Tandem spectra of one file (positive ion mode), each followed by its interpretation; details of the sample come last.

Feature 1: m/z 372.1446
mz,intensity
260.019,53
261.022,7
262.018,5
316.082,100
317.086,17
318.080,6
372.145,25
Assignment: Ion C21H26NOS2+, likely [M+H]+ of C21H25NOS2; structure open. Class: Benzothiazoles. Confidence 0.93. Observed at 515 s.
Annotated peaks: 260.019: C13H10NOS2+ | 316.082: C17H18NOS2+ (C4H8 lost) | 372.145: precursor
Structure candidates for C21H25NOS2 [M+H]+, most likely first: CC(C)(C)c1cc(Sc2nc3ccccc3s2)cc(C(C)(C)C)c1O (in silico), p=0.19 | CC(C)(C)c1cc(Sc2nc3ccccc3s2)c(O)c(C(C)(C)C)c1 (in silico), p=0.04 | none of these, p=0.77

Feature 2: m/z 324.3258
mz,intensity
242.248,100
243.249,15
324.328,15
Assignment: Ion C21H42NO+, likely [M+H]+ of C21H41NO; structure open. Confidence 0.95. Observed at 523 s.
Annotated peaks: 242.248: C15H32NO+ (C6H10 lost) | 324.328: precursor
Structure candidates for C21H41NO [M+H]+, most likely first: CCCCCCCCCCCCCCC(=O)NC1CCCCC1 (in silico), p=0.10 | none of these, p=0.90

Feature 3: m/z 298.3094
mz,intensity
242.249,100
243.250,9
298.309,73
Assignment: Composition C19H40NO+; not identified further. Confidence 1.00. Observed at 505 s.
Annotated peaks: 242.249: C15H32NO+ (C4H8 lost) | 298.309: precursor

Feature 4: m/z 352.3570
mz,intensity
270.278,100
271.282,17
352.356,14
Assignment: Ion C23H46NO+, likely [M+H]+ of C23H45NO; structure open. Confidence 0.91. Observed at 560 s.
Annotated peaks: 270.278: C17H36NO+ (C6H10 lost) | 352.356: precursor
Structure candidates for C23H45NO [M+H]+, most likely first: N-cyclohexylheptadecanamide, CCCCCCCCCCCCCCCCC(=O)NC1CCCCC1, p=0.25 | CCCCCCCCCCCCCCCC(=O)N(C)C1CCCCC1 (in silico), p=0.04 | none of these, p=0.71

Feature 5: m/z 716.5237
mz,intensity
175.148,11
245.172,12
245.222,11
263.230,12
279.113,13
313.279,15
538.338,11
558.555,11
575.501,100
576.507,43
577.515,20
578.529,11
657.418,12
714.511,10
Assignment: Lipid: PE 34:2 (C39H74NO8P, [M+H]+). Observed at 531 s.
Annotated peaks: 175.148: C13H19+ | 279.113: C15H20O3P+ | 575.501: C37H67O4+

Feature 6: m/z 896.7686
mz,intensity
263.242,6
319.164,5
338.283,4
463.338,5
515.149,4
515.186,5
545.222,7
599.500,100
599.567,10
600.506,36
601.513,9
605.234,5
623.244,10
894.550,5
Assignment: [M+NH4]+ of TG 54:6, C57H98O6 (rule-based lipid annotation). Observed at 557 s.
Annotated peaks: 338.283: C24H36N+ | 463.338: C35H43+

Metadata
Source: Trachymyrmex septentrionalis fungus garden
Instrument: maXis
Run details: extract: dichloromethane/methanol; material: fungus garden; method: C18 reversed phase, ESI, maXis Q-TOF
Dataset: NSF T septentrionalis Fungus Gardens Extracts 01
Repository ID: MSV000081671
